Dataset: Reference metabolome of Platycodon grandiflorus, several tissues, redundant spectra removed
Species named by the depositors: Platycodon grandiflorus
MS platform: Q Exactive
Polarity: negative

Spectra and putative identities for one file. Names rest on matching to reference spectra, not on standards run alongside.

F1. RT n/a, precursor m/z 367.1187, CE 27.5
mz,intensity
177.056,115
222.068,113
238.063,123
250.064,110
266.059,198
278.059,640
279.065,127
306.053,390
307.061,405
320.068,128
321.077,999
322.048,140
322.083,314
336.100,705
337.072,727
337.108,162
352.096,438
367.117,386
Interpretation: Ion C21H19O6-, likely [M-H]- of C21H20O6; structure open. Confidence 0.99.
Peaks:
- 177.056 = C10H9O3-
- 250.064 = C16H10O3-•
- 266.059 = C16H10O4-•
- 278.059 = C17H10O4-•
- 306.053 = C18H10O5-•
- 321.077 = C19H13O5- (C2H6O lost)
- 336.100 = C20H16O5-•
- 337.072 = C19H13O6- (C2H6 lost)
- 352.096 = C20H16O6-•
- 367.117 = C21H19O6- (precursor)

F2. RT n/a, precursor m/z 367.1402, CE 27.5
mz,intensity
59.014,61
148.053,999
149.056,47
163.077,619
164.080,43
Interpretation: Ion C18H23O8-, likely [M-H]- of C18H24O8; structure open. Confidence 0.97.
Peaks:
- 59.014 = C2H3O2-
- 148.053 = C9H8O2-•
- 163.077 = C10H11O2-

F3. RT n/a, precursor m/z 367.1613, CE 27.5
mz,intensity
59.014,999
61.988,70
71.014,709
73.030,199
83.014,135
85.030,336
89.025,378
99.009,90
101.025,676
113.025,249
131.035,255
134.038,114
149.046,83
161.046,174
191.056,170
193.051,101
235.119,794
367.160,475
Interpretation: Ion formula C15H27O10-; adduct and structure open. Confidence 1.00.
Peaks:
- 59.014 = C2H3O2-
- 71.014 = C3H3O2-
- 73.030 = C3H5O2-
- 83.014 = C4H3O2-
- 85.030 = C4H5O2-
- 89.025 = C3H5O3-
- 99.009 = C4H3O3-
- 101.025 = C4H5O3-
- 113.025 = C5H5O3-
- 131.035 = C5H7O4-
- 134.038 = C8H6O2-•
- 149.046 = C5H9O5-
- 161.046 = C6H9O5-
- 191.056 = C7H11O6-
- 193.051 = C10H9O4-
- 235.119 = C10H19O6-
- 367.160 = C15H27O10- (precursor)

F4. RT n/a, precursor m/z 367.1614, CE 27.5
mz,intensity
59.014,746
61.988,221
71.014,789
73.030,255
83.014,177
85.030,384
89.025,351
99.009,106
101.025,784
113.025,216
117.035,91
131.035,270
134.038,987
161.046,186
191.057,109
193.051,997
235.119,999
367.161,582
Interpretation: Ion formula C15H27O10-; adduct and structure open. Confidence 1.00.
Peaks:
- 59.014 = C2H3O2-
- 71.014 = C3H3O2-
- 73.030 = C3H5O2-
- 83.014 = C4H3O2-
- 85.030 = C4H5O2-
- 89.025 = C3H5O3-
- 99.009 = C4H3O3-
- 101.025 = C4H5O3-
- 113.025 = C5H5O3-
- 117.035 = C8H5O-
- 131.035 = C5H7O4-
- 134.038 = C8H6O2-•
- 161.046 = C6H9O5-
- 191.057 = C7H11O6-
- 193.051 = C10H9O4-
- 235.119 = C10H19O6-
- 367.161 = C15H27O10- (precursor)

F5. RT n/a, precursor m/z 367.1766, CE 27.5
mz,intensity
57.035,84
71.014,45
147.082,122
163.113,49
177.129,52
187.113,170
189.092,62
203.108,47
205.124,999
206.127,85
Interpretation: Ion C19H27O7-, likely [M-H]- of C19H28O7; structure open. Confidence 0.98.
Peaks:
- 57.035 = C3H5O-
- 71.014 = C3H3O2-
- 147.082 = C10H11O-
- 163.113 = C11H15O-
- 177.129 = C12H17O-
- 187.113 = C13H15O-
- 189.092 = C12H13O2-
- 203.108 = C13H15O2-
- 205.124 = C13H17O2-

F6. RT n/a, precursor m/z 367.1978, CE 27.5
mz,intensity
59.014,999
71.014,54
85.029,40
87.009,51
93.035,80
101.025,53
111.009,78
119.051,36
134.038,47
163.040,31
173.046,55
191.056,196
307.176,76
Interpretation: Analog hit: 2-(hydroxymethyl)-6-(3-hydroxy-6-methylheptoxy)oxane-3,4,5-triol | CC(C)CCC(O)CCOC1OC(CO)C(O)C(O)C1O | [M+HCOO]- | delta +14.0157 | +CH2. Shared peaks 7, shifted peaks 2. Ion C16H31O9-, neutral C15H30O7. The link is tentative.
Peaks:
- 59.014 = C2H3O2-
- 71.014 = C3H3O2-
- 85.029 = C4H5O2-
- 101.025 = C4H5O3-
- 307.176 = C14H27O7- (C2H4O2 lost)

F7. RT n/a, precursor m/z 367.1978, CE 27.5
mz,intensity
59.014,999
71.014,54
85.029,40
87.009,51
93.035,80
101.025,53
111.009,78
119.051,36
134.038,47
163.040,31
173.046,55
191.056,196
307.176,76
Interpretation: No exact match. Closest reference: 2-(hydroxymethyl)-6-(3-hydroxy-6-methylheptoxy)oxane-3,4,5-triol, CC(C)CCC(O)CCOC1OC(CO)C(O)C(O)C1O ([M+HCOO]- 353.1817), shifted by +14.0157 (+CH2). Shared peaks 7, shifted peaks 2. Ion C16H31O9-, neutral C15H30O7. Treat the relationship as a lead only.
Peaks:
- 59.014 = C2H3O2-
- 71.014 = C3H3O2-
- 85.029 = C4H5O2-
- 101.025 = C4H5O3-
- 307.176 = C14H27O7- (C2H4O2 lost)

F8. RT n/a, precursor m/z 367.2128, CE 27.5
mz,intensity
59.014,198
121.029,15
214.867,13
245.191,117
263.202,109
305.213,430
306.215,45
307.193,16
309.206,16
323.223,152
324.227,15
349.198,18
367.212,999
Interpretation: Ion C20H31O6-, likely [M-H]- of C20H32O6; structure open. Confidence 0.97.
Peaks:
- 59.014 = C2H3O2-
- 263.202 = C17H27O2-
- 305.213 = C19H29O3- (CH2O3 lost)
- 323.223 = C19H31O4- (CO2 lost)
- 367.212 = C20H31O6- (precursor)

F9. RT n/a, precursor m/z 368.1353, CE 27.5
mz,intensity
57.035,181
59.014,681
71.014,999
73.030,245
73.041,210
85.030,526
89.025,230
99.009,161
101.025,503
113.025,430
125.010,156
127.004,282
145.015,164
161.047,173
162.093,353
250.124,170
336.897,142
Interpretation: Tentative composition C17H22NO8-. Confidence 0.81.
Peaks:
- 57.035 = C3H5O-
- 59.014 = C2H3O2-
- 71.014 = C3H3O2-
- 73.030 = C3H5O2-
- 85.030 = C4H5O2-
- 89.025 = C3H5O3-
- 99.009 = C4H3O3-
- 101.025 = C4H5O3-
- 113.025 = C5H5O3-
- 125.010 = C2H5O6-
- 127.004 = C5H3O4-
- 145.015 = C5H5O5-
- 161.047 = C6H9O5-
- 162.093 = C10H12NO-

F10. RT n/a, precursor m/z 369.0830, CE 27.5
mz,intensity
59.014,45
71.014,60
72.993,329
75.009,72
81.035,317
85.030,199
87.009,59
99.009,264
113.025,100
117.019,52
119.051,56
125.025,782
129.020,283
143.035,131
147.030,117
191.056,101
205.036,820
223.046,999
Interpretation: Ion C16H17O10-, likely [M-H]- of C16H18O10; structure open. Confidence 1.00.
Peaks:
- 59.014 = C2H3O2-
- 71.014 = C3H3O2-
- 72.993 = C2HO3-
- 75.009 = C2H3O3-
- 81.035 = C5H5O-
- 85.030 = C4H5O2-
- 87.009 = C3H3O3-
- 99.009 = C4H3O3-
- 113.025 = C5H5O3-
- 117.019 = C4H5O4-
- 119.051 = C8H7O-
- 125.025 = C6H5O3-
- 129.020 = C5H5O4-
- 143.035 = C6H7O4-
- 147.030 = C5H7O5-
- 191.056 = C7H11O6-
- 205.036 = C7H9O7-
- 223.046 = C7H11O8-

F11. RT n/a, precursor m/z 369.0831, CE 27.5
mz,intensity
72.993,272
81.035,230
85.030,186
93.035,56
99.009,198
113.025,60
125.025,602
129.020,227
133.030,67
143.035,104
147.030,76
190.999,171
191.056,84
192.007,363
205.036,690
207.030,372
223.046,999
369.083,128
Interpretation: Ion C16H17O10-, likely [M-H]- of C16H18O10; structure open. Confidence 0.97.
Peaks:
- 72.993 = C2HO3-
- 81.035 = C5H5O-
- 85.030 = C4H5O2-
- 93.035 = C6H5O-
- 99.009 = C4H3O3-
- 113.025 = C5H5O3-
- 125.025 = C6H5O3-
- 129.020 = C5H5O4-
- 133.030 = C8H5O2-
- 143.035 = C6H7O4-
- 147.030 = C5H7O5-
- 191.056 = C7H11O6-
- 205.036 = C7H9O7-
- 207.030 = C10H7O5-
- 223.046 = C7H11O8-
- 369.083 = C16H17O10- (precursor)

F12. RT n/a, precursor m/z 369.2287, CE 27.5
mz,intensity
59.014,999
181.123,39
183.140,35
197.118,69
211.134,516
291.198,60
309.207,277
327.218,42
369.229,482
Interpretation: Ion formula C20H33O6-; adduct and structure open. Confidence 1.00.
Peaks:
- 59.014 = C2H3O2-
- 197.118 = C11H17O3-
- 211.134 = C12H19O3-
- 291.198 = C18H27O3- (C2H6O3 lost)
- 309.207 = C18H29O4- (C2H4O2 lost)
- 327.218 = C18H31O5- (C2H2O lost)
- 369.229 = C20H33O6- (precursor)

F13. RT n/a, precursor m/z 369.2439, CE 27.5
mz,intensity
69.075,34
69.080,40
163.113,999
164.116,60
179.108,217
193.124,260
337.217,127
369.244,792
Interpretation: Ion C24H33O3-, likely [M-H]- of C24H34O3; structure open. Confidence 0.99.
Peaks:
- 163.113 = C11H15O-
- 179.108 = C11H15O2-
- 193.124 = C12H17O2-
- 337.217 = C23H29O2- (CH4O lost)
- 369.244 = C24H33O3- (precursor)

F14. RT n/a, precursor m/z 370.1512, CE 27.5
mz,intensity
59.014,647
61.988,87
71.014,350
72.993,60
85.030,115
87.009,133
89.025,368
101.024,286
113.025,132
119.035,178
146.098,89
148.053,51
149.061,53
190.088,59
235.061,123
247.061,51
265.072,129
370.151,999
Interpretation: Ion formula C17H24NO8-; adduct and structure open. Confidence 0.99.
Peaks:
- 59.014 = C2H3O2-
- 71.014 = C3H3O2-
- 72.993 = C2HO3-
- 85.030 = C4H5O2-
- 87.009 = C3H3O3-
- 89.025 = C3H5O3-
- 101.024 = C4H5O3-
- 113.025 = C5H5O3-
- 119.035 = C4H7O4-
- 146.098 = C10H12N-
- 149.061 = C9H9O2-
- 190.088 = C11H12NO2-
- 235.061 = C12H11O5-
- 265.072 = C13H13O6-
- 370.151 = C17H24NO8- (precursor)

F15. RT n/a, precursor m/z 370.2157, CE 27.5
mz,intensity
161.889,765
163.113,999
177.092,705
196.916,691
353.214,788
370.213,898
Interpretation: Not annotated.

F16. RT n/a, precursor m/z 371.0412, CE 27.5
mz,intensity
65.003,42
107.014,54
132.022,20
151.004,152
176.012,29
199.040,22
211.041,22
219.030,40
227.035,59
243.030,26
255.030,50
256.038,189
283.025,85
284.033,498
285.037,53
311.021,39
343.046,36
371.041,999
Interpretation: Ion C18H11O9-, likely [M-H]- of C18H12O9; structure open. Confidence 0.99.
Peaks:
- 65.003 = C4HO-
- 199.040 = C12H7O3-
- 211.041 = C13H7O3-
- 219.030 = C11H7O5-
- 227.035 = C13H7O4-
- 243.030 = C13H7O5-
- 256.038 = C14H8O5-•
- 284.033 = C15H8O6-•
- 343.046 = C17H11O8- (CO lost)
- 371.041 = C18H11O9- (precursor)

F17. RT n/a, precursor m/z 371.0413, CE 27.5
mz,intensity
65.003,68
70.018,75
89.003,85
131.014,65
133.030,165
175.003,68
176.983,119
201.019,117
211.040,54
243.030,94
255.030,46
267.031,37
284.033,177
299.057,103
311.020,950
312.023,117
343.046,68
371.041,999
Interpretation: Ion formula C18H11O9-; adduct and structure open. Confidence 0.99.
Peaks:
- 65.003 = C4HO-
- 133.030 = C8H5O2-
- 211.040 = C13H7O3-
- 243.030 = C13H7O5-
- 284.033 = C15H8O6-•
- 299.057 = C16H11O6- (C2O3 lost)
- 371.041 = C18H11O9- (precursor)

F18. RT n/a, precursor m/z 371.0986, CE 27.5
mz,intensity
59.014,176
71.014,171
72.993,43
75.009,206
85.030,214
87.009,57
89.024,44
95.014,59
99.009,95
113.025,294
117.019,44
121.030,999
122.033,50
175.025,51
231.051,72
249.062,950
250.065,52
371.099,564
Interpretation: [M-H]- of 6-(3-benzoyloxy-2-hydroxypropoxy)-3,4,5-trihydroxyoxane-2-carboxylic acid (C16H20O10); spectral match. O=C(OCC(O)COC1OC(C(=O)O)C(O)C(O)C1O)c1ccccc1 Isomers are not excluded.
Peaks:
- 59.014 = C2H3O2-
- 71.014 = C3H3O2-
- 72.993 = C2HO3-
- 75.009 = C2H3O3-
- 85.030 = C4H5O2-
- 87.009 = C3H3O3-
- 89.024 = C3H5O3-
- 95.014 = C5H3O2-
- 99.009 = C4H3O3-
- 113.025 = C5H5O3-
- 117.019 = C4H5O4-
- 121.030 = C7H5O2-
- 175.025 = C6H7O6-
- 231.051 = C9H11O7-
- 249.062 = C9H13O8-
- 371.099 = C16H19O10- (precursor)

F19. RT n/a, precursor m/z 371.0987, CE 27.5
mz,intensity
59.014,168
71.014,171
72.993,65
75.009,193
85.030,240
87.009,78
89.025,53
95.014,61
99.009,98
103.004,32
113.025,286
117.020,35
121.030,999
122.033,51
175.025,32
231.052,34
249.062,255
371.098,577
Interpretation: C16H20O10, seen as [M-H]-. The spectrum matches 6-(3-benzoyloxy-2-hydroxypropoxy)-3,4,5-trihydroxyoxane-2-carboxylic acid, O=C(OCC(O)COC1OC(C(=O)O)C(O)C(O)C1O)c1ccccc1 (MSI level 2). No standard was run, so an isomer is possible.
Peaks:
- 59.014 = C2H3O2-
- 71.014 = C3H3O2-
- 72.993 = C2HO3-
- 75.009 = C2H3O3-
- 85.030 = C4H5O2-
- 87.009 = C3H3O3-
- 89.025 = C3H5O3-
- 95.014 = C5H3O2-
- 99.009 = C4H3O3-
- 103.004 = C3H3O4-
- 113.025 = C5H5O3-
- 117.020 = C4H5O4-
- 121.030 = C7H5O2-
- 175.025 = C6H7O6-
- 231.052 = C9H11O7-
- 249.062 = C9H13O8-
- 371.098 = C16H19O10- (precursor)

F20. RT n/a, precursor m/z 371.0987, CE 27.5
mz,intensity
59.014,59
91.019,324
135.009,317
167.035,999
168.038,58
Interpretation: Ion C16H19O10-, likely [M-H]- of C16H20O10; structure open. Confidence 0.99.
Peaks:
- 59.014 = C2H3O2-
- 167.035 = C8H7O4-

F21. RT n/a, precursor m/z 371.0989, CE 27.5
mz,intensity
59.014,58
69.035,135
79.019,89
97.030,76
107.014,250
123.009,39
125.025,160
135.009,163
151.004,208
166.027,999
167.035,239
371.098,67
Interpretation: Ion C16H19O10-, likely [M-H]- of C16H20O10; structure open. Confidence 0.99.
Peaks:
- 59.014 = C2H3O2-
- 69.035 = C4H5O-
- 79.019 = C5H3O-
- 97.030 = C5H5O2-
- 125.025 = C6H5O3-
- 166.027 = C8H6O4-•
- 167.035 = C8H7O4-
- 371.098 = C16H19O10- (precursor)
Chance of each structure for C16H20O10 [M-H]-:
- COC(=O)c1cc(OC2OC(COC(C)=O)C(O)C(O)C2O)ccc1O (in silico) 0.13
- COC(=O)c1cc(O)ccc1OC1OC(COC(C)=O)C(O)C(O)C1O (in silico) 0.04
- none of these 0.83

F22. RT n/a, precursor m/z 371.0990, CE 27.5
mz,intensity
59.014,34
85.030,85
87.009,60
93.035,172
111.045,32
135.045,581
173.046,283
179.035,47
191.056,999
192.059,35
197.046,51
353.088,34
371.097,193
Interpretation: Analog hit: Cryptochlorogenic acid | O=C(C=Cc1ccc(O)c(O)c1)OC1C(O)CC(O)(C(=O)O)CC1O | [M-H]- | delta +18.0106 | +H2O. 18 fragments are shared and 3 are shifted. Ion formula C16H19O10-. Suggests water added: a hydrated form, or a less dehydrated ion of the same compound. The scaffold is a hypothesis.
Peaks:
- 59.014 = C2H3O2-
- 85.030 = C4H5O2-
- 87.009 = C3H3O3-
- 93.035 = C6H5O-
- 111.045 = C6H7O2-
- 135.045 = C8H7O2-
- 173.046 = C7H9O5-
- 179.035 = C9H7O4-
- 191.056 = C7H11O6-
- 197.046 = C9H9O5-
- 371.097 = C16H19O10- (precursor)

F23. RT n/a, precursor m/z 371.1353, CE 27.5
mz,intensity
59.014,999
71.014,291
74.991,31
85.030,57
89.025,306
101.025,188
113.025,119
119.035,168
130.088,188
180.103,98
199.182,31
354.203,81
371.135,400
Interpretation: Ion C17H23O9-, likely [M-H]- of C17H24O9; structure open. Confidence 0.97.
Peaks:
- 59.014 = C2H3O2-
- 71.014 = C3H3O2-
- 85.030 = C4H5O2-
- 89.025 = C3H5O3-
- 101.025 = C4H5O3-
- 113.025 = C5H5O3-
- 119.035 = C4H7O4-
- 371.135 = C17H23O9- (precursor)

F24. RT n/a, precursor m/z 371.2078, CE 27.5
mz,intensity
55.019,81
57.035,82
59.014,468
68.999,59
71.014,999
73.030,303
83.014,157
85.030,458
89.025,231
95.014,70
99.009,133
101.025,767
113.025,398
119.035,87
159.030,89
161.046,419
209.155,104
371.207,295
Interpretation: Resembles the [M-H]- spectrum of a known compound (CC(O)C=CC1C(C)C(OC2OC(CO)C(O)C(O)C2O)C(O)CC1(C)C, m/z 389.2181); the precursor differs by -H2O. 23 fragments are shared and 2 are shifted. That gives C19H31O7-. Probably water lost: an anhydro form, or an in-source dehydration ion of the same compound; the site is not known.
Peaks:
- 55.019 = C3H3O-
- 57.035 = C3H5O-
- 59.014 = C2H3O2-
- 68.999 = C3HO2-
- 71.014 = C3H3O2-
- 73.030 = C3H5O2-
- 83.014 = C4H3O2-
- 85.030 = C4H5O2-
- 89.025 = C3H5O3-
- 95.014 = C5H3O2-
- 99.009 = C4H3O3-
- 101.025 = C4H5O3-
- 113.025 = C5H5O3-
- 119.035 = C4H7O4-
- 159.030 = C6H7O5-
- 161.046 = C6H9O5-
- 209.155 = C13H21O2-
- 371.207 = C19H31O7- (precursor)

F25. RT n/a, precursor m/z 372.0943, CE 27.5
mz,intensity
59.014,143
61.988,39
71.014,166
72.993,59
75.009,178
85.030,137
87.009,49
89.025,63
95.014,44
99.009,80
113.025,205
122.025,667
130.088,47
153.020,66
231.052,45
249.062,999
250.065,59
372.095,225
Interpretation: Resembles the [M-H]- spectrum of 6-(3-benzoyloxy-2-hydroxypropoxy)-3,4,5-trihydroxyoxane-2-carboxylic acid (O=C(OCC(O)COC1OC(C(=O)O)C(O)C(O)C1O)c1ccccc1, m/z 371.0984); the precursor differs by +N -CH. 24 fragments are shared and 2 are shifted. Likely C15H19NO10, observed as [M-H]-. The scaffold is a hypothesis.
Peaks:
- 59.014 = C2H3O2-
- 71.014 = C3H3O2-
- 72.993 = C2HO3-
- 75.009 = C2H3O3-
- 85.030 = C4H5O2-
- 87.009 = C3H3O3-
- 89.025 = C3H5O3-
- 95.014 = C5H3O2-
- 99.009 = C4H3O3-
- 113.025 = C5H5O3-
- 122.025 = C6H4NO2-
- 231.052 = C9H11O7-
- 249.062 = C9H13O8-
- 372.095 = C15H18NO10- (precursor)

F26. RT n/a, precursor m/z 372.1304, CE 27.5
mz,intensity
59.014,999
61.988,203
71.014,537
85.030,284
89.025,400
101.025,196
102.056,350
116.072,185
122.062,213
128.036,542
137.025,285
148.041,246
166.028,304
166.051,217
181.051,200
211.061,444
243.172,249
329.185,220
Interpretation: Tentative composition C16H22NO9-. Confidence 0.89.
Peaks:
- 59.014 = C2H3O2-
- 71.014 = C3H3O2-
- 85.030 = C4H5O2-
- 89.025 = C3H5O3-
- 101.025 = C4H5O3-
- 102.056 = C4H8NO2-
- 116.072 = C5H10NO2-
- 122.062 = C7H8NO-
- 128.036 = C5H6NO3-
- 137.025 = C7H5O3-
- 148.041 = C8H6NO2-
- 166.028 = C8H6O4-•
- 166.051 = C8H8NO3-
- 181.051 = C9H9O4-
- 211.061 = C10H11O5-

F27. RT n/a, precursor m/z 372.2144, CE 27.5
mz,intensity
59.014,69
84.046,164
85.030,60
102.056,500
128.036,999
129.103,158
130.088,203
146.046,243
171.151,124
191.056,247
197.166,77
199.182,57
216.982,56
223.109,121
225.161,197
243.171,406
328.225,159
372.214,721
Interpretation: Ion C17H30N3O6-, likely [M-H]- of C17H31N3O6; structure open. Confidence 0.98.
Peaks:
- 59.014 = C2H3O2-
- 84.046 = C4H6NO-
- 85.030 = C4H5O2-
- 102.056 = C4H8NO2-
- 128.036 = C5H6NO3-
- 129.103 = C6H13N2O-
- 130.088 = C6H12NO2-
- 146.046 = C5H8NO4-
- 171.151 = C9H19N2O-
- 191.056 = C7H11O6-
- 197.166 = C11H21N2O-
- 199.182 = C11H23N2O-
- 223.109 = C11H15N2O3-
- 225.161 = C12H21N2O2-
- 243.171 = C12H23N2O3-
- 328.225 = C16H30N3O4- (CO2 lost)
- 372.214 = C17H30N3O6- (precursor)
Chance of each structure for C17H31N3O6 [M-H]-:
- Leu-Leu-Glu, CC(C)CC(N)C(=O)NC(CC(C)C)C(=O)NC(CCC(=O)O)C(=O)O 0.10
- Ile-Leu-Glu, CCC(C)C(N)C(=O)NC(CC(C)C)C(=O)NC(CCC(=O)O)C(=O)O 0.06
- Ile-Ile-Glu, CCC(C)C(N)C(=O)NC(C(=O)NC(CCC(=O)O)C(=O)O)C(C)CC 0.03
- none of these 0.81

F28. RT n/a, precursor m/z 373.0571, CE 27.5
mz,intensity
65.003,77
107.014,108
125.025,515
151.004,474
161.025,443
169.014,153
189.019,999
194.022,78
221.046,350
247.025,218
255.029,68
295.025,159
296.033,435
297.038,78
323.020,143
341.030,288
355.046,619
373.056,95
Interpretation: Ion formula C18H13O9-; adduct and structure open. Confidence 1.00.
Peaks:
- 65.003 = C4HO-
- 125.025 = C6H5O3-
- 161.025 = C9H5O3-
- 169.014 = C7H5O5-
- 221.046 = C11H9O5-
- 247.025 = C12H7O6-
- 341.030 = C17H9O8- (CH4O lost)
- 355.046 = C18H11O8- (H2O lost)
- 373.056 = C18H13O9- (precursor)

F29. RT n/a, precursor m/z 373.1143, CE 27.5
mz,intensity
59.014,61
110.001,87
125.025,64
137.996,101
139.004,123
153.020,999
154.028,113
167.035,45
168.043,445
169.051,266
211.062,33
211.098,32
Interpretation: Ion C16H21O10-, likely [M-H]- of C16H22O10; structure open. Likely class: Organooxygen compounds. Confidence 0.99.
Peaks:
- 59.014 = C2H3O2-
- 125.025 = C6H5O3-
- 153.020 = C7H5O4-
- 154.028 = C7H6O4-•
- 167.035 = C8H7O4-
- 168.043 = C8H8O4-•
- 169.051 = C8H9O4-
